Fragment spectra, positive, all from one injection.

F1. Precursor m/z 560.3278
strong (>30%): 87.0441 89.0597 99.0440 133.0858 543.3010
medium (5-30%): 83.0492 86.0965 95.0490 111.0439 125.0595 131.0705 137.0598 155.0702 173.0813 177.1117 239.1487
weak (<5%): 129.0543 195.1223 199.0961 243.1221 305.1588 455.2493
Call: Ion C24H50NO13+, likely [M+NH4]+ of C24H46O13; structure open. Confidence 0.96. Retention time: 255 s.
Fragment ions: 543.3010 C24H47O13+ (NH3 lost); 455.2493 C20H39O11+ (C4H11NO2 lost); 305.1588 C14H25O7+; 243.1221 C12H19O5+; 239.1487 C10H23O6+; 199.0961 C10H15O4+; 195.1223 C8H19O5+; 177.1117 C8H17O4+; 173.0813 C8H13O4+; 155.0702 C8H11O3+; 137.0598 C8H9O2+; 133.0858 C6H13O3+; 131.0705 C6H11O3+; 129.0543 C6H9O3+; 125.0595 C7H9O2+; 111.0439 C6H7O2+; 99.0440 C5H7O2+; 95.0490 C6H7O+; 89.0597 C4H9O2+; 87.0441 C4H7O2+; 83.0492 C5H7O+

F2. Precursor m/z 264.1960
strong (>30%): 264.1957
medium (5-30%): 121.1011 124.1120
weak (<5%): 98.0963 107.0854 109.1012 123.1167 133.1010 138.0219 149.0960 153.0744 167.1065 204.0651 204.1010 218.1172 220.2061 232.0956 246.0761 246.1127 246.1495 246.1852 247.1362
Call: Composition C16H26NO2+; not identified further. Confidence 1.00. Retention time: 249 s.
Fragment ions: 264.1957 C16H26NO2+ (precursor); 246.1852 C16H24NO+ (H2O lost); 220.2061 C15H26N+ (CO2 lost); 167.1065 C10H15O2+ (C6H11N lost); 149.0960 C10H13O+ (C6H13NO lost); 133.1010 C10H13+ (C6H13NO2 lost); 124.1120 C8H14N+ (C8H12O2 lost); 123.1167 C9H15+ (C7H11NO2 lost); 121.1011 C9H13+ (C7H13NO2 lost); 109.1012 C8H13+ (C8H13NO2 lost); 107.0854 C8H11+ (C8H15NO2 lost); 98.0963 C6H12N+ (C10H14O2 lost)

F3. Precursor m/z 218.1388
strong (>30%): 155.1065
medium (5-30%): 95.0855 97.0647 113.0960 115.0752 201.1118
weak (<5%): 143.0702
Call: Composition C10H20NO4+; not identified further. Confidence 1.00. Retention time: 263 s.
Fragment ions: 201.1118 C10H17O4+ (NH3 lost); 155.1065 C9H15O2+ (CH5NO2 lost); 143.0702 C7H11O3+ (C3H9NO lost); 115.0752 C6H11O2+ (C4H9NO2 lost); 113.0960 C7H13O+ (C3H7NO3 lost); 97.0647 C6H9O+ (C4H11NO3 lost); 95.0855 C7H11+ (C3H9NO4 lost)

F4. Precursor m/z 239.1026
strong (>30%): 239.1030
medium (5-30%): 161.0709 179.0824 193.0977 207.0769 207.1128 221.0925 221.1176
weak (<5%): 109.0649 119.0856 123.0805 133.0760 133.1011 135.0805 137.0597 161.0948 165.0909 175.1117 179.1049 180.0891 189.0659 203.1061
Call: Ion C11H15N2O4+, likely [M+H]+ of C11H14N2O4; structure open. Confidence 0.94. Retention time: 256 s.
Candidates for C11H14N2O4 [M+H]+, with the chance of each: 3-[5-(3-methoxy-3-oxopropyl)pyrazin-2-yl]propanoic acid, COC(=O)CCc1cnc(CCC(=O)O)cn1, p=0.17; something else, p=0.83
Fragment ions: 239.1030 C11H15N2O4+ (precursor); 221.0925 C11H13N2O3+ (H2O lost); 207.0769 C10H11N2O3+ (CH4O lost); 193.0977 C10H13N2O2+ (CH2O2 lost); 189.0659 C10H9N2O2+ (CH6O2 lost); 180.0891 C9H12N2O2+•; 179.0824 C9H11N2O2+ (C2H4O2 lost); 165.0909 C10H13O2+ (CH2N2O2 lost); 161.0709 C9H9N2O+ (C2H6O3 lost); 137.0597 C8H9O2+ (C3H6N2O2 lost); 135.0805 C9H11O+ (C2H4N2O3 lost); 133.1011 C10H13+ (CH2N2O4 lost); 133.0760 C8H9N2+ (C3H6O4 lost); 123.0805 C8H11O+ (C3H4N2O3 lost); 119.0856 C9H11+ (C2H4N2O4 lost); 109.0649 C7H9O+ (C4H6N2O3 lost)

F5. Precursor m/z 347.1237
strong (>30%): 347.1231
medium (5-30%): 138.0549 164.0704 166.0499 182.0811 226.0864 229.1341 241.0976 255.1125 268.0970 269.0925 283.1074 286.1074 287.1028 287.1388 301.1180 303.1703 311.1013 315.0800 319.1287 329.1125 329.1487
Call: Ion C17H19N2O6+, likely [M+H]+ of C17H18N2O6; structure open. Confidence 0.83. Retention time: 249 s.
Candidates for C17H18N2O6 [M+H]+, with the chance of each: O=Cc1cc(CCC(=O)O)c(Cc2[nH]c(C=O)cc2CCC(=O)O)[nH]1, p=0.17; something else, p=0.83
Fragment ions: 347.1231 C17H19N2O6+ (precursor); 329.1125 C17H17N2O5+ (H2O lost); 319.1287 C16H19N2O5+ (CO lost); 301.1180 C16H17N2O4+ (CH2O2 lost); 287.1028 C15H15N2O4+ (C2H4O2 lost); 286.1074 C16H16NO4+ (CH3NO2 lost); 283.1074 C16H15N2O3+ (CH2O2 + H2O lost); 269.0925 C15H13N2O3+ (C2H6O3 lost); 268.0970 C16H14NO3+ (CH5NO3 lost); 255.1125 C15H15N2O2+ (C2H4O4 lost); 241.0976 C14H13N2O2+ (C3H6O4 lost); 229.1341 C14H17N2O+ (C3H2O5 lost); 226.0864 C14H12NO2+ (C3H7NO4 lost); 182.0811 C9H12NO3+ (C8H7NO3 lost); 166.0499 C8H8NO3+ (C9H11NO3 lost); 164.0704 C9H10NO2+ (C8H9NO4 lost); 138.0549 C7H8NO2+

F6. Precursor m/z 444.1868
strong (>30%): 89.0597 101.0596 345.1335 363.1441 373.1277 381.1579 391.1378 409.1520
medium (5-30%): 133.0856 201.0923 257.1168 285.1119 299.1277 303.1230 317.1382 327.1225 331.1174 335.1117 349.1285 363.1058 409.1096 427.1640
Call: Ion C20H30NO10+, likely [M+NH4]+ of C20H26O10; structure open. Confidence 0.98. Retention time: 253 s.
Fragment ions: 391.1378 C20H23O8+ (2 H2O + NH3 lost); 373.1277 C20H21O7+ (H9NO3 lost); 363.1441 C19H23O7+ (CH7NO3 lost); 349.1285 C18H21O7+ (C2H9NO3 lost); 345.1335 C19H21O6+ (CH9NO4 lost); 335.1117 C17H19O7+ (C3H11NO3 lost); 331.1174 C18H19O6+ (C2H11NO4 lost); 327.1225 C19H19O5+ (CH11NO5 lost); 317.1382 C18H21O5+ (C2H9NO5 lost); 303.1230 C17H19O5+ (C3H11NO5 lost); 299.1277 C18H19O4+ (C2H11NO6 lost); 285.1119 C17H17O4+ (C3H13NO6 lost); 133.0856 C6H13O3+; 101.0596 C5H9O2+; 89.0597 C4H9O2+

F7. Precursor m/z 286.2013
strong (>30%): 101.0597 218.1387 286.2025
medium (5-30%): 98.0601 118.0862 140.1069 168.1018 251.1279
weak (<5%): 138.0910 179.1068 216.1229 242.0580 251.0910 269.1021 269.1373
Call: Composition C15H28NO4+; not identified further. Confidence 0.96. Retention time: 263 s.
Fragment ions: 286.2025 C15H28NO4+ (precursor); 218.1387 C10H20NO4+ (C5H8 lost); 168.1018 C9H14NO2+ (C6H14O2 lost); 140.1069 C8H14NO+ (C7H14O3 lost); 118.0862 C5H12NO2+ (C10H16O2 lost); 101.0597 C5H9O2+ (C10H19NO2 lost); 98.0601 C5H8NO+ (C10H20O3 lost)

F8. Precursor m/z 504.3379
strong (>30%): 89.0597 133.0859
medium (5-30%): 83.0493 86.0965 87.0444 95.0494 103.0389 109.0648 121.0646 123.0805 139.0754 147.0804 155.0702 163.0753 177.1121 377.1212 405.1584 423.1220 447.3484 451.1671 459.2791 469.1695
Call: Ion C22H50NO11+, likely [M+NH4]+ of C22H46O11; structure open. Confidence 0.93. Retention time: 247 s.
Fragment ions: 459.2791 C20H43O11+ (C2H7N lost); 177.1121 C8H17O4+; 163.0753 C10H11O2+; 155.0702 C8H11O3+; 147.0804 C10H11O+; 139.0754 C8H11O2+; 133.0859 C6H13O3+; 123.0805 C8H11O+; 121.0646 C8H9O+; 109.0648 C7H9O+; 103.0389 C4H7O3+; 95.0494 C6H7O+; 89.0597 C4H9O2+; 87.0444 C4H7O2+; 83.0493 C5H7O+

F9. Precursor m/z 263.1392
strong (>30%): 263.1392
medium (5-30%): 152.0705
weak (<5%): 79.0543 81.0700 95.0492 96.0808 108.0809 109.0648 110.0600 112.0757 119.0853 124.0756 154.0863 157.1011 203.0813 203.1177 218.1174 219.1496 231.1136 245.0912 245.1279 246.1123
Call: Best ion formula, uncertain: C14H19N2O3+. Another ion of the same compound would help confirm this. Confidence 0.73. Retention time: 249 s.
Fragment ions: 263.1392 C14H19N2O3+ (precursor); 246.1123 C14H16NO3+ (NH3 lost); 245.1279 C14H17N2O2+ (H2O lost); 231.1136 C13H15N2O2+ (CH4O lost); 219.1496 C13H19N2O+ (CO2 lost); 218.1174 C13H16NO2+ (CH3NO lost); 203.1177 C12H15N2O+ (C2H4O2 lost); 203.0813 C11H11N2O2+ (C3H8O lost); 157.1011 C12H13+ (C2H6N2O3 lost); 154.0863 C8H12NO2+ (C6H7NO lost); 152.0705 C8H10NO2+ (C6H9NO lost); 124.0756 C7H10NO+ (C7H9NO2 lost); 119.0853 C9H11+ (C5H8N2O3 lost); 112.0757 C6H10NO+ (C8H9NO2 lost); 110.0600 C6H8NO+ (C8H11NO2 lost); 109.0648 C7H9O+ (C7H10N2O2 lost); 108.0809 C7H10N+ (C7H9NO3 lost); 96.0808 C6H10N+ (C8H9NO3 lost); 95.0492 C6H7O+ (C8H12N2O2 lost); 81.0700 C6H9+ (C8H10N2O3 lost); 79.0543 C6H7+ (C8H12N2O3 lost)

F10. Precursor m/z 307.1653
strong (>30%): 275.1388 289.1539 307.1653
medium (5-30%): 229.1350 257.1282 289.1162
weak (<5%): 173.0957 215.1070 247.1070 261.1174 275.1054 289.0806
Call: Ion C16H23N2O4+, likely [M+H]+ of C16H22N2O4; structure open. Confidence 0.72. Retention time: 252 s.
Fragment ions: 307.1653 C16H23N2O4+ (precursor); 289.1539 C16H21N2O3+ (H2O lost); 275.1388 C15H19N2O3+ (CH4O lost); 257.1282 C15H17N2O2+ (CH6O2 lost)

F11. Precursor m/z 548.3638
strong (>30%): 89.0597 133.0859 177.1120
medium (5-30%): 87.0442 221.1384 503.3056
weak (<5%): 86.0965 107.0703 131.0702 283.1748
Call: Ion C24H54NO12+, likely [M+NH4]+ of C24H50O12; structure open. Likely class: Organooxygen compounds. Confidence 0.93. Retention time: 258 s.
Candidates for C24H50O12 [M+NH4]+, with the chance of each: CCOCCOCCOCCOCCOCCOCCOCCOCCOCCOCCOCCO (in silico), p=0.13; something else, p=0.87
Fragment ions: 503.3056 C22H47O12+ (C2H7N lost); 283.1748 C12H27O7+; 221.1384 C10H21O5+; 177.1120 C8H17O4+; 133.0859 C6H13O3+; 131.0702 C6H11O3+; 89.0597 C4H9O2+; 87.0442 C4H7O2+

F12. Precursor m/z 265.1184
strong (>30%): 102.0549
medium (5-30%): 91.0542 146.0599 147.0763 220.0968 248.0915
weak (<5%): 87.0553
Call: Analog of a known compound (NC(CC(=O)NC(=O)Cc1ccccc1)C(=O)O); mass difference +14.0157, +CH2. 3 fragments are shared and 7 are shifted. That gives C13H16N2O4 ([M+H]+). Treat the relationship as a lead only. Retention time: 247 s.
Fragment ions: 248.0915 C13H14NO4+ (NH3 lost); 220.0968 C12H14NO3+ (CH3NO lost); 147.0763 C5H11N2O3+ (C8H6O lost); 146.0599 C9H8NO+ (C4H9NO3 lost); 102.0549 C4H8NO2+ (C9H9NO2 lost); 91.0542 C7H7+ (C6H10N2O4 lost); 87.0553 C3H7N2O+ (C10H10O3 lost)

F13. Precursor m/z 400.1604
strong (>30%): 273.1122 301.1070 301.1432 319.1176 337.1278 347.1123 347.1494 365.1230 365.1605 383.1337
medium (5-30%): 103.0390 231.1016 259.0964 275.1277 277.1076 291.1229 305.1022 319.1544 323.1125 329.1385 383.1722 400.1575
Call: Ion C18H26NO9+, likely [M+NH4]+ of C18H22O9; structure open. Confidence 0.98. Retention time: 250 s.
Fragment ions: 400.1575 C18H26NO9+ (precursor); 383.1337 C18H23O9+ (NH3 lost); 365.1230 C18H21O8+ (H2O + NH3 lost); 347.1123 C18H19O7+ (2 H2O + NH3 lost); 337.1278 C17H21O7+ (CH5NO2 lost); 323.1125 C16H19O7+ (C2H7NO2 lost); 319.1176 C17H19O6+ (CH7NO3 lost); 305.1022 C16H17O6+ (C2H9NO3 lost); 301.1070 C17H17O5+ (CH9NO4 lost); 291.1229 C16H19O5+ (C2H7NO4 lost); 277.1076 C15H17O5+ (C3H9NO4 lost); 275.1277 C16H19O4+ (C2H7NO5 lost); 273.1122 C16H17O4+ (C2H9NO5 lost); 259.0964 C15H15O4+ (C3H11NO5 lost); 231.1016 C14H15O3+ (C4H11NO6 lost); 103.0390 C4H7O3+

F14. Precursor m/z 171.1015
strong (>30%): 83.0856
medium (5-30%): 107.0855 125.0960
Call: Composition C9H15O3+; not identified further. Likely class: Lactones. Confidence 1.00. Retention time: 263 s.
Fragment ions: 125.0960 C8H13O+ (CH2O2 lost); 107.0855 C8H11+ (CH2O2 + H2O lost); 83.0856 C6H11+ (C3H4O3 lost)

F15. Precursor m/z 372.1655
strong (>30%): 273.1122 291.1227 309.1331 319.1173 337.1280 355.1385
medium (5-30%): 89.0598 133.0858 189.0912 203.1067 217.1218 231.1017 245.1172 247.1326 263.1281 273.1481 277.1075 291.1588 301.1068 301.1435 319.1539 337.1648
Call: Ion C17H26NO8+, likely [M+NH4]+ of C17H22O8; structure open. Confidence 0.98. Retention time: 251 s.
Fragment ions: 355.1385 C17H23O8+ (NH3 lost); 337.1280 C17H21O7+ (H2O + NH3 lost); 319.1173 C17H19O6+ (2 H2O + NH3 lost); 309.1331 C16H21O6+ (CH5NO2 lost); 301.1068 C17H17O5+ (H9NO3 lost); 291.1227 C16H19O5+ (CH7NO3 lost); 277.1075 C15H17O5+ (C2H9NO3 lost); 273.1122 C16H17O4+ (CH9NO4 lost); 263.1281 C15H19O4+ (C2H7NO4 lost); 247.1326 C15H19O3+ (C2H7NO5 lost); 245.1172 C15H17O3+ (C2H9NO5 lost); 231.1017 C14H15O3+ (C3H11NO5 lost); 217.1218 C14H17O2+ (C3H9NO6 lost); 203.1067 C13H15O2+ (C4H11NO6 lost); 189.0912 C12H13O2+ (C5H13NO6 lost); 133.0858 C6H13O3+; 89.0598 C4H9O2+

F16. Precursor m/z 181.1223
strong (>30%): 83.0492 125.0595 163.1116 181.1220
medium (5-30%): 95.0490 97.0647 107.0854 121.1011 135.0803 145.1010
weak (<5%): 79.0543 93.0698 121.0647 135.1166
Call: Composition C11H17O2+; not identified further. Confidence 1.00. Retention time: 254 s.
Fragment ions: 181.1220 C11H17O2+ (precursor); 163.1116 C11H15O+ (H2O lost); 145.1010 C11H13+ (2 H2O lost); 135.0803 C9H11O+ (C2H6O lost); 125.0595 C7H9O2+ (C4H8 lost); 121.1011 C9H13+ (C2H4O2 lost); 107.0854 C8H11+ (C3H6O2 lost); 97.0647 C6H9O+ (C5H8O lost); 95.0490 C6H7O+ (C5H10O lost); 93.0698 C7H9+ (C4H8O2 lost); 83.0492 C5H7O+ (C6H10O lost); 79.0543 C6H7+ (C5H10O2 lost)

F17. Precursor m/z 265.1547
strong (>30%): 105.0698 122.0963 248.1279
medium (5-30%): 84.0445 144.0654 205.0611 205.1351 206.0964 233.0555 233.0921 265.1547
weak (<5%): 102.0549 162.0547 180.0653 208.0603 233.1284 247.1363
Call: Composition C14H21N2O3+; not identified further. Confidence 1.00. Retention time: 251 s.
Fragment ions: 265.1547 C14H21N2O3+ (precursor); 248.1279 C14H18NO3+ (NH3 lost); 233.1284 C13H17N2O2+ (CH4O lost); 180.0653 C9H10NO3+ (C5H11N lost); 144.0654 C6H10NO3+ (C8H11N lost); 122.0963 C8H12N+ (C6H9NO3 lost); 105.0698 C8H9+ (C6H12N2O3 lost); 84.0445 C4H6NO+ (C10H15NO2 lost)

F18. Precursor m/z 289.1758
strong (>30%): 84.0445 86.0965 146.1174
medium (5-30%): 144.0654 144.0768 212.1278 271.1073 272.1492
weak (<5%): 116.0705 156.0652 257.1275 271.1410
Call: Ion C13H25N2O5+, likely [M+H]+ of C13H24N2O5; structure open. Likely class: Carboxylic acids and derivatives. Confidence 0.97. Retention time: 264 s.
Candidates for C13H24N2O5 [M+H]+, with the chance of each: COC(=O)C(N)CCC(=O)NC(CC(C)C)C(=O)OC (in silico), p=0.13; something else, p=0.87
Fragment ions: 272.1492 C13H22NO5+ (NH3 lost); 212.1278 C11H18NO3+ (C2H7NO2 lost); 146.1174 C7H16NO2+ (C6H9NO3 lost); 144.0654 C6H10NO3+ (C7H15NO2 lost); 116.0705 C5H10NO2+ (C8H15NO3 lost); 86.0965 C5H12N+; 84.0445 C4H6NO+

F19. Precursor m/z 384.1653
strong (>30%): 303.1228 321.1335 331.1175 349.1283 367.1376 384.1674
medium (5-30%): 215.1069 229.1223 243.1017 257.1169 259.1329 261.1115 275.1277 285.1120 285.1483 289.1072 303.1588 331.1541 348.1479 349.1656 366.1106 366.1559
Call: Composition C18H26NO8+; not identified further. Confidence 1.00. Retention time: 251 s.
Fragment ions: 384.1674 C18H26NO8+ (precursor); 367.1376 C18H23O8+ (NH3 lost); 366.1559 C18H24NO7+ (H2O lost); 349.1283 C18H21O7+ (H2O + NH3 lost); 331.1175 C18H19O6+ (2 H2O + NH3 lost); 321.1335 C17H21O6+ (CH5NO2 lost); 303.1228 C17H19O5+ (CH7NO3 lost); 289.1072 C16H17O5+ (C2H9NO3 lost); 285.1120 C17H17O4+ (CH9NO4 lost); 275.1277 C16H19O4+ (C2H7NO4 lost); 261.1115 C15H17O4+ (C3H9NO4 lost); 259.1329 C16H19O3+ (C2H7NO5 lost); 257.1169 C16H17O3+ (C2H9NO5 lost); 243.1017 C15H15O3+ (C3H11NO5 lost); 229.1223 C15H17O2+ (C3H9NO6 lost); 215.1069 C14H15O2+ (C4H11NO6 lost)

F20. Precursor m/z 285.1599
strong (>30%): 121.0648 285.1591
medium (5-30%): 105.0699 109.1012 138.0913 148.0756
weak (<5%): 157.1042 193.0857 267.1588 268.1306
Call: Ion C17H21N2O2+, likely [M+H]+ of C17H20N2O2; structure open. Confidence 0.86. Retention time: 248 s.
Fragment ions: 285.1591 C17H21N2O2+ (precursor); 148.0756 C9H10NO+ (C8H11NO lost); 138.0913 C8H12NO+ (C9H9NO lost); 121.0648 C8H9O+ (C9H12N2O lost); 109.1012 C8H13+ (C9H8N2O2 lost); 105.0699 C8H9+ (C9H12N2O2 lost)

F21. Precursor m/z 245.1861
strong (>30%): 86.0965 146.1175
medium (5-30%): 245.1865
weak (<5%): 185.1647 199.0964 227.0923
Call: Ion C12H25N2O3+, likely [M+H]+ of C12H24N2O3; structure open. Confidence 0.95. Retention time: 261 s.
Candidates for C12H24N2O3 [M+H]+, with the chance of each: COC(=O)C(CC(C)C)NC(=O)C(N)C(C)C, p=0.12; something else, p=0.88
Fragment ions: 245.1865 C12H25N2O3+ (precursor); 185.1647 C10H21N2O+ (C2H4O2 lost); 146.1175 C7H16NO2+ (C5H9NO lost); 86.0965 C5H12N+ (C7H13NO3 lost)

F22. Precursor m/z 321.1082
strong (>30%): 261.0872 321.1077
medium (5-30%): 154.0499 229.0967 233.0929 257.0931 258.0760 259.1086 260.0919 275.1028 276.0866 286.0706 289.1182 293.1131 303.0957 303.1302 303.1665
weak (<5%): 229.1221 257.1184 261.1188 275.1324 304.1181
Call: Composition C15H17N2O6+; not identified further. Confidence 0.98. Retention time: 251 s.
Fragment ions: 321.1077 C15H17N2O6+ (precursor); 293.1131 C14H17N2O5+ (CO lost); 286.0706 C15H12NO5+ (H2O + NH3 lost); 276.0866 C14H14NO5+ (CH3NO lost); 275.1028 C14H15N2O4+ (CH2O2 lost); 261.0872 C13H13N2O4+ (C2H4O2 lost); 260.0919 C14H14NO4+ (CH3NO2 lost); 259.1086 C14H15N2O3+ (CH2O3 lost); 258.0760 C14H12NO4+ (CH5NO2 lost); 233.0929 C12H13N2O3+ (C3H4O3 lost); 229.0967 C13H13N2O2+ (C2H4O4 lost); 154.0499 C7H8NO3+ (C8H9NO3 lost)

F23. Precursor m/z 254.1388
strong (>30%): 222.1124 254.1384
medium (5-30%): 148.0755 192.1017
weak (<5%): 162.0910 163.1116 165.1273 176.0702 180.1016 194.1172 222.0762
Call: Ion C13H20NO4+, likely [M+H]+ of C13H19NO4; structure open. Confidence 0.94. Retention time: 262 s.
Fragment ions: 254.1384 C13H20NO4+ (precursor); 222.1124 C12H16NO3+ (CH4O lost); 192.1017 C11H14NO2+ (C2H6O2 lost); 162.0910 C10H12NO+ (C3H8O3 lost); 148.0755 C9H10NO+ (C4H10O3 lost)

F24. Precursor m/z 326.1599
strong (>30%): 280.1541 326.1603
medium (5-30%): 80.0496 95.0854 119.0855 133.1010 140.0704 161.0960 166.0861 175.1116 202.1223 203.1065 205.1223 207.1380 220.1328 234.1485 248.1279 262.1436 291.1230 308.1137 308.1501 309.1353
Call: Level 3: related to the [M+H]+ ion of 3-Pyrrolidineacetic acid, 2-carboxy-4-[(1Z,3E,5R)-5-carboxy-1-methyl-1,3-hexadien-1-yl]-, (2S,3S,4S)-, CC(=CC=CC(C)C(=O)O)C1CNC(C(=O)O)C1CC(=O)O, with +CH2 (+14.0157 Da). 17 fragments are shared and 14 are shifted. That gives C16H23NO6 ([M+H]+). Likely change: one more CH2 (methylated form or homolog). The formula is firmer than the structure. Retention time: 251 s.
Fragment ions: 326.1603 C16H24NO6+ (precursor); 308.1501 C16H22NO5+ (H2O lost); 280.1541 C15H22NO4+ (CH2O2 lost); 262.1436 C15H20NO3+ (CH2O2 + H2O lost); 248.1279 C14H18NO3+ (C2H6O3 lost); 234.1485 C14H20NO2+ (C2H4O4 lost); 220.1328 C13H18NO2+ (C3H6O4 lost); 207.1380 C13H19O2+ (C3H5NO4 lost); 205.1223 C13H17O2+ (C3H7NO4 lost); 203.1065 C13H15O2+ (C3H9NO4 lost); 202.1223 C13H16NO+ (C3H8O5 lost); 175.1116 C12H15O+ (C4H9NO5 lost); 166.0861 C9H12NO2+ (C7H12O4 lost); 161.0960 C11H13O+ (C5H11NO5 lost); 140.0704 C7H10NO2+ (C9H14O4 lost); 133.1010 C10H13+ (C6H11NO6 lost); 119.0855 C9H11+; 95.0854 C7H11+; 80.0496 C5H6N+

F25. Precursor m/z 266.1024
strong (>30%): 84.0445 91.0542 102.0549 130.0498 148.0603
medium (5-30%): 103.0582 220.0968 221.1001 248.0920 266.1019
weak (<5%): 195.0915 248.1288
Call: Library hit: N-Phenylacetylglutamic acid; C13H15NO5; [M+H]+; O=C(O)CCC(NC(=O)Cc1ccccc1)C(=O)O. (Organic acids and derivatives / Carboxylic acids and derivatives). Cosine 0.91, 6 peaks. Retention time: 248 s.
Fragment ions: 266.1019 C13H16NO5+ (precursor); 220.0968 C12H14NO3+ (CH2O2 lost); 148.0603 C5H10NO4+ (C8H6O lost); 130.0498 C5H8NO3+ (C8H8O2 lost); 102.0549 C4H8NO2+ (C9H8O3 lost); 91.0542 C7H7+ benzyl/tropylium; 84.0445 C4H6NO+ (C9H10O4 lost)

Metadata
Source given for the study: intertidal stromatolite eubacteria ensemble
Instrument: Q Exactive
Sample: site: S9; method: C18 reverse phase, positive ESI, Q Exactive; material: pool water (dissolved organic matter); setting: marine water; extract: methanol (100%)
Dataset: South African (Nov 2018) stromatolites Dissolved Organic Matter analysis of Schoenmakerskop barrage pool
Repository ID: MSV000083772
